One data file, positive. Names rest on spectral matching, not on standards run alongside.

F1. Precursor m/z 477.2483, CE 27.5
477.2502 / 420 = C26H37O8+ (precursor)
417.2276 / 278 = C24H33O6+ (loss of C2H4O2)
357.2056 / 581 = C22H29O4+ (loss of C4H8O4)
315.1960 / 241 = C20H27O3+ (loss of C6H10O5)
297.1849 / 999 = C20H25O2+ (loss of C6H12O6)
279.1744 / 648 = C20H23O+ (loss of C6H14O7)
269.1905 / 256 = C19H25O+
261.1636 / 311 = C20H21+
235.1112 / 438 = C17H15O+
225.1271 / 249 = C16H17O+
220.0885 / 313 = C16H12O+•
215.1433 / 284 = C15H19O+
211.1492 / 245 = C16H19+
207.1166 / 437 = C16H15+
197.1320 / 390 = C15H17+
195.1171 / 344 = C15H15+
181.1012 / 269 = C14H13+
173.0961 / 272 = C12H13O+
171.1169 / 252 = C13H15+
169.1011 / 353 = C13H13+
157.1011 / 356 = C12H13+
149.0963 / 265 = C10H13O+
147.0806 / 325 = C10H11O+
145.1013 / 338 = C11H13+
143.0859 / 376 = C11H11+
133.1012 / 462 = C10H13+
133.0649 / 294 = C9H9O+
131.0856 / 355 = C10H11+
121.1015 / 303 = C9H13+
119.0857 / 620 = C9H11+
107.0860 / 457 = C8H11+
105.0703 / 542 = C8H9+
105.0341 / 497 = C7H5O+
95.0860 / 302 = C7H11+
93.0703 / 339 = C7H9+
81.0705 / 240 = C6H9+
Result: The ion is C26H37O8+.

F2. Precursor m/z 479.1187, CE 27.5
317.0654 / 999 = C16H13O7+ (loss of C6H10O5)
302.0419 / 112 = C15H10O7+•
85.0290 / 91 = C4H5O2+
Result: Level 2: Isorhamnetin-3-O-glucoside | C22H22O12 | [M+H]+ | C1(O)C(O)C(CO)OC(Oc2c(-c3ccc(O)c(OC)c3)oc3cc(O)cc(O)c3c2=O)C1O Could also be COc1c(-c2ccc(O)c(OC3OC(CO)C(O)C(O)C3O)c2)oc2cc(O)cc(O)c2c1=O.

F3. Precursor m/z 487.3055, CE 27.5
487.3058 / 999 = C29H43O6+ (precursor)
469.2959 / 268 = C29H41O5+ (loss of H2O)
451.2843 / 101 = C29H39O4+ (loss of 2 H2O)
303.1957 / 209 = C19H27O3+ (loss of C10H16O3)
301.1797 / 322 = C19H25O3+ (loss of C10H18O3)
299.1642 / 217 = C19H23O3+ (loss of C10H20O3)
285.1850 / 105 = C19H25O2+
283.1690 / 105 = C19H23O2+
281.1543 / 53 = C19H21O2+
267.1744 / 39 = C19H23O+
265.1588 / 58 = C19H21O+
237.1642 / 39 = C18H21+
225.1274 / 65 = C16H17O+
213.1271 / 43 = C15H17O+
211.1119 / 36 = C15H15O+
191.1064 / 72 = C12H15O2+
185.1175 / 68 = C10H17O3+
173.1328 / 36 = C13H17+
173.0963 / 96 = C12H13O+
171.0803 / 39 = C12H11O+
145.1014 / 68 = C11H13+
143.0862 / 45 = C11H11+
139.1119 / 111 = C9H15O+
133.1012 / 37 = C10H13+
131.0858 / 41 = C10H11+
123.1170 / 74 = C9H15+
121.1015 / 79 = C9H13+
111.1171 / 64 = C8H15+
107.0858 / 37 = C8H11+
97.1017 / 46 = C7H13+
95.0861 / 161 = C7H11+
93.0705 / 52 = C7H9+
83.0861 / 56 = C6H11+
81.0706 / 77 = C6H9+
69.0707 / 127 = C5H9+
55.0552 / 45 = C4H7+
Result: The ion is C29H43O6+.

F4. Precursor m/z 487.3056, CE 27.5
487.3059 / 999 = C29H43O6+ (precursor)
469.2950 / 367 = C29H41O5+ (loss of H2O)
445.2948 / 57 = C27H41O5+ (loss of C2H2O)
427.2845 / 738 = C27H39O4+ (loss of C2H4O2)
409.2733 / 674 = C27H37O3+ (loss of C2H6O3)
354.2195 / 136 = C23H30O3+•
353.2109 / 307 = C23H29O3+ (loss of C6H14O3)
341.2114 / 63 = C22H29O3+ (loss of C7H14O3)
329.2098 / 59
301.1797 / 426 = C19H25O3+ (loss of C10H18O3)
299.1637 / 59 = C19H23O3+ (loss of C10H20O3)
283.1689 / 174 = C19H23O2+
249.1481 / 126 = C15H21O3+
225.1270 / 151 = C16H17O+
197.1329 / 168 = C15H17+
191.1068 / 124 = C12H15O2+
173.0967 / 203 = C12H13O+
171.1168 / 59 = C13H15+
165.1272 / 111 = C11H17O+
163.1122 / 95 = C11H15O+
159.1166 / 129 = C12H15+
157.1012 / 109 = C12H13+
145.1012 / 177 = C11H13+
143.0854 / 126 = C11H11+
137.0595 / 127 = C8H9O2+
131.0859 / 104 = C10H11+
125.0962 / 110 = C8H13O+
121.1013 / 101 = C9H13+
119.0858 / 148 = C9H11+
109.1015 / 372 = C8H13+
109.0651 / 60 = C7H9O+
107.0863 / 218 = C8H11+
93.0703 / 204 = C7H9+
81.0705 / 415 = C6H9+
69.0709 / 315 = C5H9+
67.0551 / 132 = C5H7+
Result: The ion is C29H43O6+.

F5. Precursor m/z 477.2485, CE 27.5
477.2485 / 318 = C26H37O8+ (precursor)
459.3096 / 260
429.2993 / 232
417.2248 / 230
357.2058 / 764 = C22H29O4+ (loss of C4H8O4)
315.1955 / 285 = C20H27O3+ (loss of C6H10O5)
297.1847 / 999 = C20H25O2+ (loss of C6H12O6)
279.1741 / 728 = C20H23O+ (loss of C6H14O7)
269.1898 / 368 = C19H25O+
251.1791 / 400 = C19H23+
239.1428 / 197 = C17H19O+
225.1277 / 212 = C16H17O+
213.1273 / 276 = C15H17O+
209.1320 / 307 = C16H17+
201.0912 / 235 = C13H13O2+
197.1323 / 291 = C15H17+
195.1166 / 294 = C15H15+
173.0963 / 198 = C12H13O+
171.1169 / 205 = C13H15+
171.0803 / 234 = C12H11O+
159.1170 / 239 = C12H15+
157.1010 / 270 = C12H13+
147.0804 / 498 = C10H11O+
145.1012 / 210 = C11H13+
143.0857 / 212 = C11H11+
133.1015 / 542 = C10H13+
131.0860 / 289 = C10H11+
121.1014 / 577 = C9H13+
119.0858 / 394 = C9H11+
109.1014 / 212 = C8H13+
107.0860 / 434 = C8H11+
105.0705 / 400 = C8H9+
95.0861 / 474 = C7H11+
93.0704 / 345 = C7H9+
91.0547 / 188 = C7H7+
81.0704 / 211 = C6H9+
Result: The ion is C26H37O8+.

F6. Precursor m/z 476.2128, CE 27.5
476.2130 / 999 = C21H34NO11+ (precursor)
458.2031 / 47 = C21H32NO10+ (loss of H2O)
170.0810 / 255 = C8H12NO3+
164.0709 / 41 = C9H10NO2+
152.0706 / 845 = C8H10NO2+
136.0757 / 189 = C8H10NO+
134.0602 / 153 = C8H8NO+
127.0394 / 47 = C6H7O3+
124.0758 / 165 = C7H10NO+
117.0911 / 78 = C6H13O2+
108.0811 / 287 = C7H10N+
106.0655 / 242 = C7H8N+
99.0807 / 42 = C6H11O+
97.0289 / 44 = C5H5O2+
85.0291 / 57 = C4H5O2+
69.0341 / 40 = C4H5O+
Result: The ion is C21H34NO11+.

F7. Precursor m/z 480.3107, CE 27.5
480.3132 / 91 = C30H42NO4+ (precursor)
180.1017 / 898 = C10H14NO2+
149.0596 / 193 = C9H9O2+
120.0808 / 77 = C8H10N+
107.0495 / 999 = C7H7O+
79.0548 / 61 = C6H7+
Result: C30H42NO4+ fits the precursor and fragments; [M+H]+ of C30H41NO4. Structure not assigned.

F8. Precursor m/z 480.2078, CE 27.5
325.1140 / 79 = C12H21O10+ (loss of C8H13NO2)
163.0600 / 104 = C6H11O5+
145.0496 / 349 = C6H9O4+
139.0754 / 608 = C8H11O2+
127.0392 / 234 = C6H7O3+
109.0289 / 91 = C6H5O2+
107.0496 / 346 = C7H7O+
99.0445 / 59 = C5H7O2+
97.0289 / 285 = C5H5O2+
91.0395 / 68 = C3H7O3+
85.0291 / 999 = C4H5O2+
81.0340 / 48 = C5H5O+
69.0342 / 138 = C4H5O+
61.0293 / 74 = C2H5O2+
57.0342 / 40 = C3H5O+
Result: Ion C20H34NO12+, likely [M+NH4]+ of C20H30O12; structure open.
Ranked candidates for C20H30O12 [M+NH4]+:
COc1cc(C)ccc1OC1OC(COC2OC(CO)C(O)C(O)C2O)C(O)C(O)C1O (in silico): 0.16
Cc1cc(OC2OC(CO)C(O)C(O)C2O)c(OC2OC(CO)C(O)C(O)C2O)cc1C: 0.03
other: 0.81

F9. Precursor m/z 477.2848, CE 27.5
459.3070 / 743
357.2060 / 207 = C22H29O4+ (loss of C5H12O3)
329.2115 / 121 = C21H29O3+ (loss of C6H12O4)
311.2001 / 109 = C21H27O2+ (loss of C6H14O5)
283.2061 / 195 = C20H27O+ (loss of C7H14O6)
219.1373 / 139 = C14H19O2+
191.1068 / 75 = C12H15O2+
187.1120 / 100 = C13H15O+
179.1431 / 334 = C12H19O+
173.1323 / 104 = C13H17+
173.0965 / 120 = C12H13O+
171.1166 / 77 = C13H15+
163.1114 / 139 = C11H15O+
161.0961 / 130 = C11H13O+
159.1172 / 122 = C12H15+
157.1010 / 84 = C12H13+
145.1011 / 232 = C11H13+
145.0649 / 81 = C10H9O+
139.1118 / 80 = C9H15O+
135.0806 / 999 = C9H11O+
133.1012 / 144 = C10H13+
133.0647 / 77 = C9H9O+
131.0858 / 119 = C10H11+
123.1170 / 82 = C9H15+
121.1014 / 180 = C9H13+
119.0857 / 127 = C9H11+
113.0964 / 50 = C7H13O+
111.0809 / 131 = C7H11O+
109.1018 / 150 = C8H13+
107.0860 / 351 = C8H11+
105.0704 / 174 = C8H9+
95.0861 / 304 = C7H11+
95.0497 / 392 = C6H7O+
93.0703 / 160 = C7H9+
81.0706 / 151 = C6H9+
67.0552 / 74 = C5H7+
Result: The ion is C27H41O7+.

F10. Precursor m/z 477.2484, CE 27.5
477.2466 / 211 = C26H37O8+ (precursor)
417.2264 / 666 = C24H33O6+ (loss of C2H4O2)
375.2179 / 338 = C22H31O5+ (loss of C4H6O3)
357.2060 / 465 = C22H29O4+ (loss of C4H8O4)
315.1953 / 461 = C20H27O3+ (loss of C6H10O5)
297.1852 / 999 = C20H25O2+ (loss of C6H12O6)
279.1740 / 476 = C20H23O+ (loss of C6H14O7)
269.1906 / 337 = C19H25O+
267.1754 / 220 = C19H23O+
237.1275 / 368 = C17H17O+
225.1277 / 234 = C16H17O+
211.1124 / 268 = C15H15O+
209.1321 / 375 = C16H17+
207.1176 / 291 = C16H15+
199.1122 / 307 = C14H15O+
195.1174 / 305 = C15H15+
185.0967 / 230 = C13H13O+
183.1167 / 123 = C14H15+
181.1015 / 266 = C14H13+
173.0963 / 231 = C12H13O+
171.1171 / 292 = C13H15+
169.1012 / 420 = C13H13+
157.1017 / 355 = C12H13+
155.0852 / 218 = C12H11+
145.1014 / 291 = C11H13+
143.0858 / 339 = C11H11+
137.0963 / 261 = C9H13O+
131.0860 / 322 = C10H11+
121.1015 / 226 = C9H13+
119.0858 / 480 = C9H11+
107.0863 / 289 = C8H11+
105.0703 / 430 = C8H9+
95.0862 / 244 = C7H11+
93.0707 / 214 = C7H9+
81.0705 / 191 = C6H9+
69.0708 / 339 = C5H9+
Result: The ion is C26H37O8+.

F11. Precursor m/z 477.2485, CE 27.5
477.2481 / 265 = C26H37O8+ (precursor)
417.2265 / 241 = C24H33O6+ (loss of C2H4O2)
357.2063 / 817 = C22H29O4+ (loss of C4H8O4)
339.1960 / 267 = C22H27O3+ (loss of C4H10O5)
315.1955 / 313 = C20H27O3+ (loss of C6H10O5)
297.1846 / 999 = C20H25O2+ (loss of C6H12O6)
279.1743 / 580 = C20H23O+ (loss of C6H14O7)
269.1904 / 270 = C19H25O+
251.1797 / 286 = C19H23+
237.1642 / 237 = C18H21+
223.1490 / 257 = C17H19+
209.1319 / 704 = C16H17+
207.1171 / 366 = C16H15+
199.1118 / 261 = C14H15O+
197.1322 / 250 = C15H17+
195.1164 / 513 = C15H15+
193.1012 / 242 = C15H13+
183.1169 / 419 = C14H15+
181.1010 / 385 = C14H13+
171.1168 / 443 = C13H15+
169.1011 / 357 = C13H13+
159.1166 / 330 = C12H15+
157.1016 / 578 = C12H13+
155.0854 / 321 = C12H11+
145.1013 / 374 = C11H13+
143.0854 / 443 = C11H11+
133.1014 / 450 = C10H13+
131.0859 / 430 = C10H11+
123.0807 / 252 = C8H11O+
121.1012 / 349 = C9H13+
119.0857 / 518 = C9H11+
107.0861 / 428 = C8H11+
105.0702 / 541 = C8H9+
95.0859 / 256 = C7H11+
93.0703 / 268 = C7H9+
79.0550 / 297 = C6H7+
Result: The ion is C26H37O8+.

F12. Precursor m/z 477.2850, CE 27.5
343.2236 / 100
301.2149 / 67
283.2054 / 873 = C20H27O+ (loss of C7H14O6)
265.1959 / 69 = C20H25+
255.2107 / 261 = C19H27+
227.1420 / 67
199.1473 / 153
171.1163 / 105 = C13H15+
169.1018 / 66 = C13H13+
163.1116 / 202 = C11H15O+
161.0961 / 843 = C11H13O+
157.1012 / 257 = C12H13+
147.1175 / 100 = C11H15+
145.1006 / 74 = C11H13+
145.0654 / 70 = C10H9O+
143.0857 / 199 = C11H11+
135.0806 / 999 = C9H11O+
133.1011 / 430 = C10H13+
131.0855 / 192 = C10H11+
123.1170 / 100 = C9H15+
121.1014 / 191 = C9H13+
119.0857 / 283 = C9H11+
117.0705 / 73 = C9H9+
109.1016 / 245 = C8H13+
107.0861 / 535 = C8H11+
105.0703 / 260 = C8H9+
95.0859 / 294 = C7H11+
95.0498 / 263 = C6H7O+
93.0705 / 662 = C7H9+
91.0548 / 65 = C7H7+
81.0705 / 213 = C6H9+
81.0341 / 513 = C5H5O+
79.0551 / 74 = C6H7+
69.0707 / 66 = C5H9+
69.0342 / 83 = C4H5O+
67.0551 / 90 = C5H7+
Result: The ion is C27H41O7+.

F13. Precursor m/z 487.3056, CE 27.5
487.3057 / 999 = C29H43O6+ (precursor)
469.2914 / 19
207.1380 / 184 = C13H19O2+
189.1268 / 69 = C13H17O+
171.1168 / 137 = C13H15+
161.1326 / 90 = C12H17+
147.1167 / 173 = C11H15+
145.1015 / 74 = C11H13+
143.0855 / 74 = C11H11+
133.1011 / 95 = C10H13+
129.0700 / 113 = C10H9+
123.0806 / 36 = C8H11O+
121.1013 / 41 = C9H13+
119.0857 / 188 = C9H11+
117.0698 / 54 = C9H9+
109.1014 / 19 = C8H13+
109.0649 / 41 = C7H9O+
107.0859 / 125 = C8H11+
107.0495 / 57 = C7H7O+
105.0703 / 276 = C8H9+
97.0654 / 20 = C6H9O+
95.0861 / 183 = C7H11+
95.0498 / 131 = C6H7O+
93.0704 / 351 = C7H9+
91.0547 / 352 = C7H7+
83.0861 / 52 = C6H11+
83.0498 / 84 = C5H7O+
81.0706 / 291 = C6H9+
81.0342 / 73 = C5H5O+
79.0549 / 454 = C6H7+
69.0707 / 71 = C5H9+
67.0551 / 277 = C5H7+
55.0551 / 107 = C4H7+
53.0394 / 38 = C4H5+
Result: The ion is C29H43O6+.

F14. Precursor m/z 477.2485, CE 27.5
357.2056 / 693 = C22H29O4+ (loss of C4H8O4)
315.1949 / 273 = C20H27O3+ (loss of C6H10O5)
297.1844 / 999 = C20H25O2+ (loss of C6H12O6)
279.1742 / 733 = C20H23O+ (loss of C6H14O7)
269.1897 / 170 = C19H25O+
251.1796 / 287 = C19H23+
221.1328 / 305 = C17H17+
211.1484 / 174 = C16H19+
209.1319 / 787 = C16H17+
207.1174 / 360 = C16H15+
199.1116 / 312 = C14H15O+
197.1324 / 165 = C15H17+
195.1164 / 553 = C15H15+
187.1116 / 273 = C13H15O+
183.1167 / 525 = C14H15+
181.1011 / 371 = C14H13+
173.0964 / 179 = C12H13O+
171.1167 / 373 = C13H15+
169.1011 / 318 = C13H13+
161.0960 / 307 = C11H13O+
159.1169 / 319 = C12H15+
155.0852 / 298 = C12H11+
149.0969 / 170 = C10H13O+
147.0800 / 269 = C10H11O+
145.1011 / 445 = C11H13+
143.0857 / 538 = C11H11+
135.0804 / 273 = C9H11O+
133.1011 / 384 = C10H13+
131.0858 / 330 = C10H11+
121.1019 / 553 = C9H13+
119.0858 / 486 = C9H11+
107.0859 / 422 = C8H11+
105.0701 / 462 = C8H9+
95.0861 / 325 = C7H11+
93.0703 / 459 = C7H9+
79.0549 / 271 = C6H7+
Result: The ion is C26H37O8+.

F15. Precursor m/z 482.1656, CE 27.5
482.1683 / 60 = C22H28NO11+ (precursor)
464.1552 / 279 = C22H26NO10+ (loss of H2O)
434.1446 / 599 = C21H24NO9+ (loss of CH4O2)
320.1123 / 97 = C16H18NO6+ (loss of C6H10O5)
268.0814 / 331 = C12H14NO6+
250.0706 / 101 = C12H12NO5+
197.0809 / 70 = C10H13O4+
179.0704 / 358 = C10H11O3+
167.0701 / 40 = C9H11O3+
151.0754 / 42 = C9H11O2+
147.0441 / 999 = C9H7O2+
137.0598 / 993 = C8H9O2+
127.0390 / 61 = C6H7O3+
124.0395 / 761 = C6H6NO2+
119.0494 / 292 = C8H7O+
109.0288 / 74 = C6H5O2+
106.0292 / 524 = C6H4NO+
91.0548 / 49 = C7H7+
85.0290 / 74 = C4H5O2+
81.0343 / 88 = C5H5O+
78.0344 / 48 = C5H4N+
69.0342 / 56 = C4H5O+
Result: The ion is C22H28NO11+.

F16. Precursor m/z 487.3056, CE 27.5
487.3077 / 999 = C29H43O6+ (precursor)
207.1376 / 217 = C13H19O2+
189.1280 / 61 = C13H17O+
171.1168 / 142 = C13H15+
161.1328 / 64 = C12H17+
147.1166 / 202 = C11H15+
145.1009 / 98 = C11H13+
143.0859 / 79 = C11H11+
133.1014 / 107 = C10H13+
129.0696 / 150 = C10H9+
123.0809 / 58 = C8H11O+
121.1013 / 29 = C9H13+
119.0858 / 213 = C9H11+
117.0700 / 47 = C9H9+
109.0654 / 47 = C7H9O+
107.0861 / 146 = C8H11+
107.0495 / 45 = C7H7O+
105.0703 / 335 = C8H9+
97.0655 / 46 = C6H9O+
95.0861 / 216 = C7H11+
95.0496 / 172 = C6H7O+
93.0704 / 431 = C7H9+
91.0548 / 410 = C7H7+
83.0862 / 49 = C6H11+
83.0497 / 104 = C5H7O+
81.0705 / 390 = C6H9+
81.0341 / 78 = C5H5O+
79.0549 / 606 = C6H7+
69.0708 / 96 = C5H9+
67.0551 / 372 = C5H7+
55.0552 / 101 = C4H7+
Result: The ion is C29H43O6+.

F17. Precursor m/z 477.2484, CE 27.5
417.2279 / 666 = C24H33O6+ (loss of C2H4O2)
357.2056 / 711 = C22H29O4+ (loss of C4H8O4)
339.1954 / 392 = C22H27O3+ (loss of C4H10O5)
317.1751 / 576 = C19H25O4+ (loss of C7H12O4)
315.1961 / 285 = C20H27O3+ (loss of C6H10O5)
297.1847 / 924 = C20H25O2+ (loss of C6H12O6)
279.1740 / 999 = C20H23O+ (loss of C6H14O7)
269.1899 / 170 = C19H25O+
257.1539 / 168 = C17H21O2+
255.1740 / 171 = C18H23O+
251.1799 / 183 = C19H23+
239.1431 / 753 = C17H19O+
237.1644 / 225 = C18H21+
237.1266 / 194 = C17H17O+
223.1120 / 312 = C16H15O+
221.1326 / 185 = C17H17+
209.1327 / 236 = C16H17+
199.1115 / 97 = C14H15O+
195.1167 / 466 = C15H15+
187.1121 / 287 = C13H15O+
181.1014 / 179 = C14H13+
173.0958 / 170 = C12H13O+
171.1165 / 170 = C13H15+
169.1012 / 355 = C13H13+
161.0963 / 373 = C11H13O+
159.1169 / 103 = C12H15+
159.0806 / 167 = C11H11O+
157.1013 / 182 = C12H13+
147.0805 / 241 = C10H11O+
143.0859 / 223 = C11H11+
135.0807 / 102 = C9H11O+
133.1012 / 105 = C10H13+
119.0858 / 397 = C9H11+
109.0650 / 167 = C7H9O+
105.0701 / 175 = C8H9+
93.0701 / 192 = C7H9+
Result: The ion is C26H37O8+.

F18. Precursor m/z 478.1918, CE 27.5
267.0862 / 430 = C13H15O6+
249.0763 / 90 = C13H13O5+
127.0392 / 87 = C6H7O3+
123.0442 / 206 = C7H7O2+
109.0287 / 134 = C6H5O2+
105.0339 / 999 = C7H5O+
97.0288 / 56 = C5H5O2+
85.0291 / 151 = C4H5O2+
81.0342 / 102 = C5H5O+
79.0549 / 42 = C6H7+
69.0343 / 67 = C4H5O+
Result: Ion C20H32NO12+, likely [M+NH4]+ of C20H28O12; structure open.

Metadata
Species named by the depositors: Taxus wallichiana var. chinensis
MS platform: Q Exactive
Dataset: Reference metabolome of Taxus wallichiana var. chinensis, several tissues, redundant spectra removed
